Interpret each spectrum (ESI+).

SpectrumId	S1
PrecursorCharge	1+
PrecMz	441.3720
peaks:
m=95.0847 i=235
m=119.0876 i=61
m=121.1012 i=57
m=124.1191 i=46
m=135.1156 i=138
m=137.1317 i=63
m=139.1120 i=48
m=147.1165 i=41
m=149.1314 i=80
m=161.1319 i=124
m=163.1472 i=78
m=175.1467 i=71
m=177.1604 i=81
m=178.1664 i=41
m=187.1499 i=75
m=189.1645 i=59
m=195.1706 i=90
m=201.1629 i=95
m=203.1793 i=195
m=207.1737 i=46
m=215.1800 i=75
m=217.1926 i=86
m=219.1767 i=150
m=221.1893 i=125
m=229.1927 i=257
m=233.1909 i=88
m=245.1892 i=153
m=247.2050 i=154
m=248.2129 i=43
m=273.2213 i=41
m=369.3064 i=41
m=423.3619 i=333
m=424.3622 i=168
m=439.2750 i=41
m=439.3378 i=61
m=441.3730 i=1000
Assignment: Composition C30H49O2+; not identified further. (p = 1.00). Eluted at 499 s.
Annotated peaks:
95.0847 C7H11+
121.1012 C9H13+
137.1317 C10H17+
139.1120 C9H15O+
147.1165 C11H15+
149.1314 C11H17+
161.1319 C12H17+
163.1472 C12H19+
189.1645 C14H21+
201.1629 C15H21+
203.1793 C15H23+
207.1737 C14H23O+
215.1800 C16H23+
221.1893 C15H25O+
245.1892 C17H25O+
247.2050 C17H27O+
248.2129 C17H28O+•
273.2213 C19H29O+
423.3619 C30H47O+ (loss of H2O)
441.3730 C30H49O2+ (precursor)

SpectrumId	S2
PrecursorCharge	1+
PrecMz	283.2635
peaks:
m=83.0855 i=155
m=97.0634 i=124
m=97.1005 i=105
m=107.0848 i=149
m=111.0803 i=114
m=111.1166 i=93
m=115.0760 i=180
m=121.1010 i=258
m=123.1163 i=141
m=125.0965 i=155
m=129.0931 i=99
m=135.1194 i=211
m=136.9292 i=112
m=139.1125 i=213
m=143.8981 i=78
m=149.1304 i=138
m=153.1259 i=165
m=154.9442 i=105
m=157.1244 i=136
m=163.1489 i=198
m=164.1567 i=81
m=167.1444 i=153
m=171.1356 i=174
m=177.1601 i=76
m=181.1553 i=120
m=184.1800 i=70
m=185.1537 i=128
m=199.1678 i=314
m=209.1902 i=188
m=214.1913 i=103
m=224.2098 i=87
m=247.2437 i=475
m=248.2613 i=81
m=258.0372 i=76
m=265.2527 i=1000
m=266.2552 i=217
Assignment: Composition C18H35O2+; not identified further. (p = 1.00). Eluted at 503 s.
Annotated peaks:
83.0855 C6H11+
97.1005 C7H13+
107.0848 C8H11+
111.0803 C7H11O+
111.1166 C8H15+
115.0760 C6H11O2+
121.1010 C9H13+
123.1163 C9H15+
125.0965 C8H13O+
139.1125 C9H15O+
185.1537 C11H21O2+ (loss of C7H14)
209.1902 C14H25O+ (loss of C4H10O)
265.2527 C18H33O+ (loss of H2O)

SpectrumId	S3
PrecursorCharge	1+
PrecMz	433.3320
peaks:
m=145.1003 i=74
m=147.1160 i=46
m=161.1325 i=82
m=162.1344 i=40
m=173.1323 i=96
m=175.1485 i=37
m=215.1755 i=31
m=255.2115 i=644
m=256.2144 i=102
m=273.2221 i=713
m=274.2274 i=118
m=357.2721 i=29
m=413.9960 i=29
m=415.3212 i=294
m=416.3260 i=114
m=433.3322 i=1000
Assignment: Composition C27H45O4+; not identified further. (p = 1.00). Eluted at 488 s.
Annotated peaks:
145.1003 C11H13+
147.1160 C11H15+
161.1325 C12H17+
173.1323 C13H17+
175.1485 C13H19+
255.2115 C19H27+
273.2221 C19H29O+
415.3212 C27H43O3+ (loss of H2O)
433.3322 C27H45O4+ (precursor)

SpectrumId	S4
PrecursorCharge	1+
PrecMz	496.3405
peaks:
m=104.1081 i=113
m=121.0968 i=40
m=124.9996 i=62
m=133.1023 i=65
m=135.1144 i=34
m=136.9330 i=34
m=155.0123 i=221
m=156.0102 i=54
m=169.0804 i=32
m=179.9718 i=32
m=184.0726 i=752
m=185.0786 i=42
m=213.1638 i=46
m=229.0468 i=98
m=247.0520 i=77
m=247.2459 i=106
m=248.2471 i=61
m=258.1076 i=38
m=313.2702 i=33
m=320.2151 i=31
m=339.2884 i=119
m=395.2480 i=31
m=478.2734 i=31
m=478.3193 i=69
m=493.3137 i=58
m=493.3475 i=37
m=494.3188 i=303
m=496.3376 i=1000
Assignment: LPC 16:0, C24H50NO7P, [M+H]+; lysophosphatidylcholine by its class-specific fragments. Branching and the place of the chain on the backbone are not determined. Eluted at 466 s.
Annotated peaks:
124.9996 C2H6O4P+
184.0726 C5H15NO4P+
213.1638 C16H21+
229.0468 C6H14O7P+
339.2884 C21H39O3+
496.3376 C24H51NO7P+ (precursor)

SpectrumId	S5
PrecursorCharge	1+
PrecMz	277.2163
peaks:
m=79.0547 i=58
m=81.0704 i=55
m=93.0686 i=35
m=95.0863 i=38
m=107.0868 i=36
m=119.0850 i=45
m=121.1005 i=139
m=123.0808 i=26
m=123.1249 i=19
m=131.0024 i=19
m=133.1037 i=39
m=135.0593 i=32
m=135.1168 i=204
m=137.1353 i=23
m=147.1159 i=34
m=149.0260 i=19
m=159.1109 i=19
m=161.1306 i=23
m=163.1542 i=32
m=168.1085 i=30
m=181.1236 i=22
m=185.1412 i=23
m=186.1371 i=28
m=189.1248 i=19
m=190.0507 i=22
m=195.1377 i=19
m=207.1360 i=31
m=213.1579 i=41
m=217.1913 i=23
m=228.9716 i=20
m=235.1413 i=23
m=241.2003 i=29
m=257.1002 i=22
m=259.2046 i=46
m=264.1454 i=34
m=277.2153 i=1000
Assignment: Composition C18H29O2+; not identified further. (p = 1.00). Eluted at 467 s.
Annotated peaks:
79.0547 C6H7+
81.0704 C6H9+
95.0863 C7H11+
119.0850 C9H11+
121.1005 C9H13+
123.0808 C8H11O+
135.1168 C10H15+
147.1159 C11H15+
195.1377 C12H19O2+ (loss of C6H10)
259.2046 C18H27O+ (loss of H2O)
277.2153 C18H29O2+ (precursor)

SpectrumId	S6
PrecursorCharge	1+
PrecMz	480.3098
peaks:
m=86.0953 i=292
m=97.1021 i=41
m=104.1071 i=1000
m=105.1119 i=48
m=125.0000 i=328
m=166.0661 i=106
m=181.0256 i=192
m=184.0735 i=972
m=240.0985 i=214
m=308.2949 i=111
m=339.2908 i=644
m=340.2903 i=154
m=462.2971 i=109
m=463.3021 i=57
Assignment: Composition C23H47NO7P+; not identified further. Class: Glycerophospholipids. (p = 1.00). Eluted at 464 s.
Annotated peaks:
86.0953 C5H12N+
104.1071 C5H14NO+
125.0000 C2H6O4P+
181.0256 C5H10O5P+
184.0735 C5H15NO4P+
240.0985 C8H19NO5P+
308.2949 C20H38NO+
462.2971 C23H45NO6P+ (loss of H2O)

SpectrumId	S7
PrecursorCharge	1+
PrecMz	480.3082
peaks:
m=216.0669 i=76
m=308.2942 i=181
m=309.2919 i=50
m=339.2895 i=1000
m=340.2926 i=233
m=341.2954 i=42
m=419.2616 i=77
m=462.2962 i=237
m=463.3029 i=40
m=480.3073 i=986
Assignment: LPE 18:1, C23H46NO7P, [M+H]+; lysophosphatidylethanolamine by its class-specific fragments. Eluted at 459 s.
Annotated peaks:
308.2942 C20H38NO+
339.2895 C21H39O3+
462.2962 C23H45NO6P+ (loss of H2O)
480.3073 C23H47NO7P+ (precursor)

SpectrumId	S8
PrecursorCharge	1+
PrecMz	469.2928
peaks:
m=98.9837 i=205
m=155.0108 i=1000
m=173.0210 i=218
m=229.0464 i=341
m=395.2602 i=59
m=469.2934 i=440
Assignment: Lipid LPG O-16:1 (C22H45O8P, [M+H]+); chains and positions are not fixed. (p = 0.92). Eluted at 489 s.
Annotated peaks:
98.9837 H4O4P+
155.0108 C3H8O5P+
173.0210 C3H10O6P+
229.0464 C6H14O7P+
469.2934 C22H46O8P+ (precursor)

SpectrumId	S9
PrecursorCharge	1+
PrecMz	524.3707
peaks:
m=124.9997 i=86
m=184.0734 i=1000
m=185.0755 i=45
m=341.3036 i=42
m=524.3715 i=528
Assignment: Composition C26H55NO7P+; not identified further. (p = 1.00). Eluted at 494 s.
Annotated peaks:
124.9997 C2H6O4P+
184.0734 C5H15NO4P+
341.3036 C21H41O3+
524.3715 C26H55NO7P+ (precursor)

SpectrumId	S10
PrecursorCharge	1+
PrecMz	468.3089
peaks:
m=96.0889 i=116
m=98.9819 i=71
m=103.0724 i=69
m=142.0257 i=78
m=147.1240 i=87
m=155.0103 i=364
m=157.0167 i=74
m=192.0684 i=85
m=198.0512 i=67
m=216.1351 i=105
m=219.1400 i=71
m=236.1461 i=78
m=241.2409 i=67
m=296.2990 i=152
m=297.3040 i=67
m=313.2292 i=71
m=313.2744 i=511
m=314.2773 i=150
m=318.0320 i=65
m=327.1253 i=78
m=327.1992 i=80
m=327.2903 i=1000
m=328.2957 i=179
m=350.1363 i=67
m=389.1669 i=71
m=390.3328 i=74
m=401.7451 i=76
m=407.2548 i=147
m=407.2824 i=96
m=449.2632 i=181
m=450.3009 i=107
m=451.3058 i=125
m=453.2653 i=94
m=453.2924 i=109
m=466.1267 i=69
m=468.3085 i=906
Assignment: Fragments are those of a lysophosphatidylethanolamine. Mass fits LPE 17:0, C22H46NO7P, as [M+H]+. The spectrum gives chain length, not branching or attachment site. Eluted at 468 s.
Annotated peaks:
142.0257 C2H9NO4P+
155.0103 C3H8O5P+
313.2744 C19H37O3+
327.2903 C20H39O3+
407.2548 C20H40O6P+ (loss of C2H7NO)
468.3085 C22H47NO7P+ (precursor)

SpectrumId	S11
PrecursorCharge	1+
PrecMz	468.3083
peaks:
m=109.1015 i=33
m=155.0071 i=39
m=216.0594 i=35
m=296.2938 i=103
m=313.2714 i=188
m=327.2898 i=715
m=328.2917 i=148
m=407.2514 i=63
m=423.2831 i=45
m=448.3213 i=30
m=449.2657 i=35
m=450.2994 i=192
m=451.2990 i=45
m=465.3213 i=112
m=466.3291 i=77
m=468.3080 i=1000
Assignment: Level 3: LPE 17:0 | C22H46NO7P | [M+H]+. The spectrum gives chain length, not branching or attachment site. Eluted at 472 s.
Annotated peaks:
109.1015 C8H13+
296.2938 C19H38NO+
327.2898 C20H39O3+
450.2994 C22H45NO6P+ (loss of H2O)
468.3080 C22H47NO7P+ (precursor)

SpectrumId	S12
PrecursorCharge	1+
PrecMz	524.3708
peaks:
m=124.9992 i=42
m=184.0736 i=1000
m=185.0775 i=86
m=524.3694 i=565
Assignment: Composition C26H55NO7P+; not identified further. (p = 1.00). Eluted at 493 s.
Annotated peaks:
124.9992 C2H6O4P+
184.0736 C5H15NO4P+
524.3694 C26H55NO7P+ (precursor)

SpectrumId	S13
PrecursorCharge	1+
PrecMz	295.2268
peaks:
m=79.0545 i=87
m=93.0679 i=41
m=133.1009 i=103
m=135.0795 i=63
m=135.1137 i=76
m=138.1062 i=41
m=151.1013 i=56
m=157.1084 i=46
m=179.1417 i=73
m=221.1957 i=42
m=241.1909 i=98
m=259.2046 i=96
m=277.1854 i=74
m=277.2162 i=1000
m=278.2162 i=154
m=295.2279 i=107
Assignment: Likely formula C18H30O3 ([M+H]+, ion C18H31O3+). (p = 0.91). Eluted at 471 s.
Annotated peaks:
79.0545 C6H7+
133.1009 C10H13+
135.0795 C9H11O+
259.2046 C18H27O+ (loss of 2 H2O)
277.2162 C18H29O2+ (loss of H2O)
295.2279 C18H31O3+ (precursor)

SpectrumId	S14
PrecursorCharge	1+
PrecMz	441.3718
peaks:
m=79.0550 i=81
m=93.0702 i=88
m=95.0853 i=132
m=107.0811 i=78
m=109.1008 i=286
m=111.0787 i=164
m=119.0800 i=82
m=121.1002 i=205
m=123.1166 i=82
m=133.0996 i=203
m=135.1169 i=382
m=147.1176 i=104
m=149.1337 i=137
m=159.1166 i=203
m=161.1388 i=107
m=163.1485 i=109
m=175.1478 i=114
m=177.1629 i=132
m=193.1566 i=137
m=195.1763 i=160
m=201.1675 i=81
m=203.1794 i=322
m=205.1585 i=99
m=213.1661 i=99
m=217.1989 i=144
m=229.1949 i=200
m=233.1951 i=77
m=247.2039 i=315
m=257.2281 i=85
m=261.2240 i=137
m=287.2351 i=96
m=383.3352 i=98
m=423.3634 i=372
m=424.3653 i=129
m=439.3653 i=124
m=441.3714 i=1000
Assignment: Composition C30H49O2+; not identified further. (p = 1.00). Eluted at 488 s.
Annotated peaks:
79.0550 C6H7+
93.0702 C7H9+
95.0853 C7H11+
109.1008 C8H13+
121.1002 C9H13+
123.1166 C9H15+
135.1169 C10H15+
147.1176 C11H15+
159.1166 C12H15+
163.1485 C12H19+
175.1478 C13H19+
177.1629 C13H21+
203.1794 C15H23+
205.1585 C14H21O+
229.1949 C17H25+
423.3634 C30H47O+ (loss of H2O)

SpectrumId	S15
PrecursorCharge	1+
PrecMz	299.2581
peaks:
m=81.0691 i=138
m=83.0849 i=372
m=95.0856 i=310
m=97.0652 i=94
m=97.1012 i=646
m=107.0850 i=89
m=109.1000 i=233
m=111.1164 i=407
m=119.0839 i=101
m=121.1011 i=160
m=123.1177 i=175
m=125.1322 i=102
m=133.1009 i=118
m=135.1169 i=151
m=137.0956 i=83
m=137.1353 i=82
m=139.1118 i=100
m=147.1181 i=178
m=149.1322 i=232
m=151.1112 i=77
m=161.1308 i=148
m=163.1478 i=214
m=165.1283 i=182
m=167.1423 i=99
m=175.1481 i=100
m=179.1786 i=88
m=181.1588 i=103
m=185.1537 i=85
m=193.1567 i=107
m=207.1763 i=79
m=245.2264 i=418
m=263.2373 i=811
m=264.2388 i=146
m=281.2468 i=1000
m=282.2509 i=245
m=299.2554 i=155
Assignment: Composition C18H35O3+; not identified further. (p = 1.00). Eluted at 461 s.
Annotated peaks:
81.0691 C6H9+
83.0849 C6H11+
95.0856 C7H11+
97.0652 C6H9O+
97.1012 C7H13+
107.0850 C8H11+
111.1164 C8H15+
121.1011 C9H13+
125.1322 C9H17+
133.1009 C10H13+
135.1169 C10H15+
137.0956 C9H13O+
139.1118 C9H15O+
149.1322 C11H17+
151.1112 C10H15O+
163.1478 C12H19+
167.1423 C11H19O+
179.1786 C13H23+
181.1588 C12H21O+
185.1537 C11H21O2+
245.2264 C18H29+ (loss of 3 H2O)
263.2373 C18H31O+ (loss of 2 H2O)
281.2468 C18H33O2+ (loss of H2O)
299.2554 C18H35O3+ (precursor)

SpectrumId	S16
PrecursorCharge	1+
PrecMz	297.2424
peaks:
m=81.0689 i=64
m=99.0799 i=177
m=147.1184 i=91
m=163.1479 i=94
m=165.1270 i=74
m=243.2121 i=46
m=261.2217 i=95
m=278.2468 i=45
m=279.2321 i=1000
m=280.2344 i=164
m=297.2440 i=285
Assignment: Likely formula C18H32O3 ([M+H]+, ion C18H33O3+). (p = 0.95). Eluted at 492 s.
Annotated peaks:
81.0689 C6H9+
99.0799 C6H11O+
163.1479 C12H19+
165.1270 C11H17O+
261.2217 C18H29O+ (loss of 2 H2O)
279.2321 C18H31O2+ (loss of H2O)
297.2440 C18H33O3+ (precursor)

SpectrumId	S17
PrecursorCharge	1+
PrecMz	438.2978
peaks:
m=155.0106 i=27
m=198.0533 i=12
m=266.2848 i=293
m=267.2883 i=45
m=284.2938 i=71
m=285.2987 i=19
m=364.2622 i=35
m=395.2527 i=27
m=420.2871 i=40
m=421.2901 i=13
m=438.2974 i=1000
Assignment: C21H44NO6P, [M+H]+: LPE O-16:1 or an isomer (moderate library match). Eluted at 462 s.
Annotated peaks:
155.0106 C3H8O5P+
198.0533 C5H13NO5P+
266.2848 C18H36N+
284.2938 C18H38NO+
364.2622 C18H39NO4P+ (loss of C3H6O2)
420.2871 C21H43NO5P+ (loss of H2O)
438.2974 C21H45NO6P+ (precursor)

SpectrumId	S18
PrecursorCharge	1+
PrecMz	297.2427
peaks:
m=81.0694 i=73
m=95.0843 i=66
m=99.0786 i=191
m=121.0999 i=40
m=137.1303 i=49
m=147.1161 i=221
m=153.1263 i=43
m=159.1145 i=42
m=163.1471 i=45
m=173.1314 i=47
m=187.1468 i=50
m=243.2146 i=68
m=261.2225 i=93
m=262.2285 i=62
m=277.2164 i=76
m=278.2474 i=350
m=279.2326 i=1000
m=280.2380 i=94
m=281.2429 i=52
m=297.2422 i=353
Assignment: Likely formula C18H32O3 ([M+H]+, ion C18H33O3+). Class: Fatty Acyls. (p = 0.90). Eluted at 486 s.
Annotated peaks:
81.0694 C6H9+
147.1161 C11H15+
153.1263 C10H17O+
163.1471 C12H19+
279.2326 C18H31O2+ (loss of H2O)
297.2422 C18H33O3+ (precursor)

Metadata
Organism or sample type: Mus musculus
Mass spectrometer: maXis
Preparation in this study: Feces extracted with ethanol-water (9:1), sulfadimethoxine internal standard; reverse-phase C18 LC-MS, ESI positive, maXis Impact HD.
Material: feces
Method: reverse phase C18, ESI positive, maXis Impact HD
Antibiotics: none
Strain: FVB
Extract: ethanol-water (9:1)
Time: 2-3 months
Treatment: normal chow diet
Dataset: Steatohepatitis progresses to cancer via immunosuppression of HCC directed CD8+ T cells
